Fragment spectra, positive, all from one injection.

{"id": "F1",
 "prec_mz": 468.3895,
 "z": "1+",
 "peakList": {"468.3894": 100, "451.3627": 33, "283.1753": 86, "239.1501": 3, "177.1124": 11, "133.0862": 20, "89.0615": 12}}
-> C24H54NO7+; most likely C24H50O7 as [M+NH4]+. No structure assigned. Estimated probability 0.98. RT = 1.7 min.
Peak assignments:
  283.1753 C12H27O7+
  451.3627 C24H51O7+ (loss of NH3)
  468.3894 C24H54NO7+ precursor
Chance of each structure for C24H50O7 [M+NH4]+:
  Hexaethylene glycol monododecyl ether, CCCCCCCCCCCCOCCOCCOCCOCCOCCOCCO, p=0.45
  CCCCCCCCCCC(C)OCCOCCOCCOCCOCCOCCO (in silico), p=0.04
  CCCCCCCC(CCCC)OCCOCCOCCOCCOCCOCCO, p=0.03
  other, p=0.48

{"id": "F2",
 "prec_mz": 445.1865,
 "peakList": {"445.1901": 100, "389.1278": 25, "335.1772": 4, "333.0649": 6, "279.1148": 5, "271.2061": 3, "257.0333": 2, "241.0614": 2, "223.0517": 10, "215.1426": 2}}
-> No annotation. RT = 1.7 min

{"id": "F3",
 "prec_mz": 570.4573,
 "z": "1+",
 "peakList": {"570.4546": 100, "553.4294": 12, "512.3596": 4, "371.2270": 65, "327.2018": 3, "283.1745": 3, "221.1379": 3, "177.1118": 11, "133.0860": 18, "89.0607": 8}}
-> C29H64NO9+; most likely C29H60O9 as [M+NH4]+. No structure assigned. Class: Organooxygen compounds. Estimated probability 0.96. RT = 1.9 min.
Peak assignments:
  89.0607 C4H9O2+
  133.0860 C6H13O3+
  177.1118 C8H17O4+
  221.1379 C10H21O5+
  283.1745 C12H27O7+
  327.2018 C14H31O8+
  371.2270 C16H35O9+
  553.4294 C29H61O9+ (loss of NH3)
  570.4546 C29H64NO9+ precursor
Chance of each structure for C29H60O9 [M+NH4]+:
  CCCCCCCCCCCC(C)OCCOCCOCCOCCOCCOCCOCCOCCO, p=0.23
  CCCCCCCCCCCCCOCCOCCOCCOCCOCCOCCOCCOCCO, p=0.06
  CCCCCCC(CCCCCC)OCCOCCOCCOCCOCCOCCOCCOCCO (in silico), p=0.03
  other, p=0.68

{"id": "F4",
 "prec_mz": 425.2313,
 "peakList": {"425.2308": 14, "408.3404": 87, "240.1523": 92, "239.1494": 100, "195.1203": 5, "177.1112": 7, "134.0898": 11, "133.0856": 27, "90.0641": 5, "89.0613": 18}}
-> Unknown. RT = 1.7 min

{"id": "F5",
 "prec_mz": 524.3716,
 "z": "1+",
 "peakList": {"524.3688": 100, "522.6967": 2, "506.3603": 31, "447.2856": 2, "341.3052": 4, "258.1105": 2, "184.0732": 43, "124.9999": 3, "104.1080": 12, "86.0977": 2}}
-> lysophosphatidylcholine; LPC 18:0; C26H54NO7P; [M+H]+. RT = 2.4 min.
Peak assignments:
  104.1080 C5H14NO+
  124.9999 C2H6O4P+
  184.0732 C5H15NO4P+
  258.1105 C8H21NO6P+
  341.3052 C21H41O3+
  447.2856 C23H44O6P+ (loss of C3H11NO)
  506.3603 C26H53NO6P+ (loss of H2O)
  524.3688 C26H55NO7P+ precursor

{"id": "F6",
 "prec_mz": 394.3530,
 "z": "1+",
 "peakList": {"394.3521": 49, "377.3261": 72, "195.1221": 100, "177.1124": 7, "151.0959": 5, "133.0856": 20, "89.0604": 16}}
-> C21H48NO5+; most likely C21H44O5 as [M+NH4]+. No structure assigned. Class: Organooxygen compounds. Estimated probability 0.95. RT = 2.2 min.
Peak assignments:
  151.0959 C6H15O4+
  195.1221 C8H19O5+
  377.3261 C21H45O5+ (loss of NH3)
  394.3521 C21H48NO5+ precursor
Chance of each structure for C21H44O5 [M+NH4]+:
  2-[2-[2-(2-tridecoxyethoxy)ethoxy]ethoxy]ethanol, CCCCCCCCCCCCCOCCOCCOCCOCCO, p=0.26
  2-[2-[2-[2-(11-methyldodecoxy)ethoxy]ethoxy]ethoxy]ethanol, CC(C)CCCCCCCCCCOCCOCCOCCOCCO, p=0.03
  other, p=0.71

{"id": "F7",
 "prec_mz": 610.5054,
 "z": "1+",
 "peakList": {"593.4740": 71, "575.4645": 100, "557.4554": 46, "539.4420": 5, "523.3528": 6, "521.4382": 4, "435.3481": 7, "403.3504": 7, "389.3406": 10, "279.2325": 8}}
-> C36H68NO6+; most likely C36H64O6 as [M+NH4]+. No structure assigned. Estimated probability 0.97. RT = 1.8 min.
Peak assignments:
  279.2325 C18H31O2+
  389.3406 C26H45O2+
  435.3481 C27H47O4+
  521.4382 C36H57O2+ (loss of H11NO4)
  557.4554 C36H61O4+ (loss of 2 H2O + NH3)
  575.4645 C36H63O5+ (loss of H2O + NH3)

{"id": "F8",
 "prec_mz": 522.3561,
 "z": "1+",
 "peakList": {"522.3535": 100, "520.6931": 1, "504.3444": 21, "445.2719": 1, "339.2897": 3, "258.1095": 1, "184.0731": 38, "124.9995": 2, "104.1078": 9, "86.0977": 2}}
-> lysophosphatidylcholine; LPC 18:1; C26H52NO7P; [M+H]+. RT = 1.7 min.
Peak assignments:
  104.1078 C5H14NO+
  124.9995 C2H6O4P+
  184.0731 C5H15NO4P+
  339.2897 C21H39O3+
  504.3444 C26H51NO6P+ (loss of H2O)
  522.3535 C26H53NO7P+ precursor

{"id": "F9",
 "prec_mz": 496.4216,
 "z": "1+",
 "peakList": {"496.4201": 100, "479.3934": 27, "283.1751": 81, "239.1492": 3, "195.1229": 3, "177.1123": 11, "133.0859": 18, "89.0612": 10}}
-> C26H58NO7+; most likely C26H54O7 as [M+NH4]+. No structure assigned. Class: Organooxygen compounds. Estimated probability 0.99. RT = 2.5 min.
Peak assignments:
  283.1751 C12H27O7+
  479.3934 C26H55O7+ (loss of NH3)
  496.4201 C26H58NO7+ precursor
Chance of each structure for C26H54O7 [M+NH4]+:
  3,6,9,12,15,18-Hexaoxadotriacontan-1-ol, CCCCCCCCCCCCCCOCCOCCOCCOCCOCCOCCO, p=0.30
  CCCCCCCCCCCCC(C)OCCOCCOCCOCCOCCOCCO (in silico), p=0.07
  other, p=0.63

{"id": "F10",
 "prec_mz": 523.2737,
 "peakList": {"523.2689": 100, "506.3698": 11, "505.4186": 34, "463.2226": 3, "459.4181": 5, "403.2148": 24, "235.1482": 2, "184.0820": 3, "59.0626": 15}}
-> Unassigned. RT = 2.4 min

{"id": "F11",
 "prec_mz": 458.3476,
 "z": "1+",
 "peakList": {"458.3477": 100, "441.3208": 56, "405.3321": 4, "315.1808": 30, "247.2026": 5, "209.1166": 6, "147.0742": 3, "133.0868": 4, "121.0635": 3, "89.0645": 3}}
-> C25H48NO6+; most likely C25H44O6 as [M+NH4]+. No structure assigned. Estimated probability 0.97. RT = 1.6 min.
Peak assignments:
  209.1166 C12H17O3+
  315.1808 C16H27O6+
  441.3208 C25H45O6+ (loss of NH3)
  458.3477 C25H48NO6+ precursor
Chance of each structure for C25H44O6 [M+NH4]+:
  CCCCCCC(C)(C)c1ccc(OCCOCCOCCOCCOCCO)cc1, p=0.50
  CCCCCCCCCc1ccc(OCCOCCOCCOCCOCCO)cc1, p=0.06
  CCC(C)CCC(CC)c1ccc(OCCOCCOCCOCCOCCO)cc1, p=0.04
  CCCCCC(C)(CC)c1ccc(OCCOCCOCCOCCOCCO)cc1, p=0.04
  other, p=0.36

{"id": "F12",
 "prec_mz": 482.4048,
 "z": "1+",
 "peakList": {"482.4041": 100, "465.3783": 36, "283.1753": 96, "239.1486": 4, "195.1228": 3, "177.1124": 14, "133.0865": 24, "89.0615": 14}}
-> C25H56NO7+; most likely C25H52O7 as [M+NH4]+. No structure assigned. Class: Organooxygen compounds. Estimated probability 0.94. RT = 2.1 min.
Peak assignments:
  239.1486 C10H23O6+
  283.1753 C12H27O7+
  465.3783 C25H53O7+ (loss of NH3)
  482.4041 C25H56NO7+ precursor
Chance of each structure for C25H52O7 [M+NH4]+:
  CCCCCCCCCCCCCOCCOCCOCCOCCOCCOCCO, p=0.22
  CCCCCCCCCCCC(C)OCCOCCOCCOCCOCCOCCO (in silico), p=0.10
  other, p=0.68

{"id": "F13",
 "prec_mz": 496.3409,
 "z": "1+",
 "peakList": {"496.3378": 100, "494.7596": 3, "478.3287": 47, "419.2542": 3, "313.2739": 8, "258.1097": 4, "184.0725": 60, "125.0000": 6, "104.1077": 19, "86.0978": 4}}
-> LPC 16:0, C24H50NO7P, [M+H]+; lysophosphatidylcholine by its class-specific fragments. RT = 1.6 min.
Peak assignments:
  104.1077 C5H14NO+
  125.0000 C2H6O4P+
  184.0725 C5H15NO4P+
  258.1097 C8H21NO6P+
  313.2739 C19H37O3+
  419.2542 C21H40O6P+ (loss of C3H11NO)
  478.3287 C24H49NO6P+ (loss of H2O)
  496.3378 C24H51NO7P+ precursor

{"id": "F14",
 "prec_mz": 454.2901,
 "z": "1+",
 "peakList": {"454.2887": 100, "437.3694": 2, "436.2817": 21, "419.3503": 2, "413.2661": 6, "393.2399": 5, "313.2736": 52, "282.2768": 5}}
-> Level 3: LPE 16:0 | C21H44NO7P | [M+H]+. The spectrum gives chain length, not branching or attachment site. RT = 1.7 min.
Peak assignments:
  313.2736 C19H37O3+
  393.2399 C19H38O6P+ (loss of C2H7NO)
  413.2661 C19H42O7P+ (loss of C2H3N)
  436.2817 C21H43NO6P+ (loss of H2O)
  454.2887 C21H45NO7P+ precursor

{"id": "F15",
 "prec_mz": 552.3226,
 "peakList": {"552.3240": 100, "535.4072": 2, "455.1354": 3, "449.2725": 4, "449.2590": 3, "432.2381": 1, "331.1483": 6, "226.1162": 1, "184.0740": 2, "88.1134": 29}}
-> Unassigned. RT = 2.4 min

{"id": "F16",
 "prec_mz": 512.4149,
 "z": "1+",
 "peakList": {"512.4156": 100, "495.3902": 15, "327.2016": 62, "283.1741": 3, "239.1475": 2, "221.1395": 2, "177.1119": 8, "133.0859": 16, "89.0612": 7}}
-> C26H58NO8+; most likely C26H54O8 as [M+NH4]+. No structure assigned. Estimated probability 0.97. RT = 1.6 min.
Peak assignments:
  133.0859 C6H13O3+
  177.1119 C8H17O4+
  283.1741 C12H27O7+
  327.2016 C14H31O8+
  495.3902 C26H55O8+ (loss of NH3)
  512.4156 C26H58NO8+ precursor
Chance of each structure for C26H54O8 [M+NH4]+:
  Dodecylheptaglycol, CCCCCCCCCCCCOCCOCCOCCOCCOCCOCCOCCO, p=0.18
  CCCCCCCCCCC(C)OCCOCCOCCOCCOCCOCCOCCO (in silico), p=0.07
  CCCCCCCC(CCCC)OCCOCCOCCOCCOCCOCCOCCO, p=0.06
  other, p=0.69

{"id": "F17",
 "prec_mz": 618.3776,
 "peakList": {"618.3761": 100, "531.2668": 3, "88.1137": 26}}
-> Unassigned. RT = 2.4 min

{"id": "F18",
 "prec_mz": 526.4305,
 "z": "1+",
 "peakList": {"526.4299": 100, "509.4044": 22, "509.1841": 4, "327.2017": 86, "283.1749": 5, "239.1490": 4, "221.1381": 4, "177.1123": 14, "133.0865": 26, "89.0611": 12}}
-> C27H60NO8+; most likely C27H56O8 as [M+NH4]+. No structure assigned. Class: Organooxygen compounds. Estimated probability 0.92. RT = 2.0 min.
Peak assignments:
  239.1490 C10H23O6+
  283.1749 C12H27O7+
  327.2017 C14H31O8+
  509.4044 C27H57O8+ (loss of NH3)
  526.4299 C27H60NO8+ precursor

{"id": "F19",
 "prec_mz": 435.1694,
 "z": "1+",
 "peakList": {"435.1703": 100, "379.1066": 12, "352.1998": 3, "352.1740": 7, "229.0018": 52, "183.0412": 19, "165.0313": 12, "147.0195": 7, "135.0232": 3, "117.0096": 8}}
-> C19H33O7P2+; most likely C19H32O7P2 as [M+H]+. No structure assigned. Class: Benzene and substituted derivatives. Estimated probability 0.93. RT = 2.0 min.
Peak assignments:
  165.0313 C5H10O4P+
  229.0018 C5H11O6P2+
  379.1066 C15H25O7P2+ (loss of C4H8)
  435.1703 C19H33O7P2+ precursor
Chance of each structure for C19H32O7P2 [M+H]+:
  CC(C)(C)c1ccc(OP2OCC(CO)(COP(O)O)CO2)c(C(C)(C)C)c1 (in silico), p=0.20
  other, p=0.80

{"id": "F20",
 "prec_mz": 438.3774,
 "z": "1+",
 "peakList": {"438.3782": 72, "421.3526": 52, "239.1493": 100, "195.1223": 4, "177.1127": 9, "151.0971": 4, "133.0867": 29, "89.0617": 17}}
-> C23H52NO6+; most likely C23H48O6 as [M+NH4]+. No structure assigned. Class: Organooxygen compounds. Estimated probability 0.98. RT = 2.1 min.
Peak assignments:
  195.1223 C8H19O5+
  239.1493 C10H23O6+
  421.3526 C23H49O6+ (loss of NH3)
  438.3782 C23H52NO6+ precursor
Chance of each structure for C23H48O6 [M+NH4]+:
  2-[2-[2-[2-(2-tridecoxyethoxy)ethoxy]ethoxy]ethoxy]ethanol, CCCCCCCCCCCCCOCCOCCOCCOCCOCCO, p=0.20
  CCCCCCCCCCCC(C)OCCOCCOCCOCCOCCO (in silico), p=0.08
  CC(C)CC(C)CCCC(C)CCOCCOCCOCCOCCOCCO, p=0.03
  other, p=0.69

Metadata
Sample origin: Homo sapiens
Study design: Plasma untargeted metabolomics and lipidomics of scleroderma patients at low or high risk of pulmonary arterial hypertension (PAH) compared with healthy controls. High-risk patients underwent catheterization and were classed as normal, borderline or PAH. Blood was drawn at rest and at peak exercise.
Run details: treatment: peak exercise; material: plasma; method: reversed-phase LC-MS, positive mode, QTOF; clinical group: scleroderma, low risk of PAH
Data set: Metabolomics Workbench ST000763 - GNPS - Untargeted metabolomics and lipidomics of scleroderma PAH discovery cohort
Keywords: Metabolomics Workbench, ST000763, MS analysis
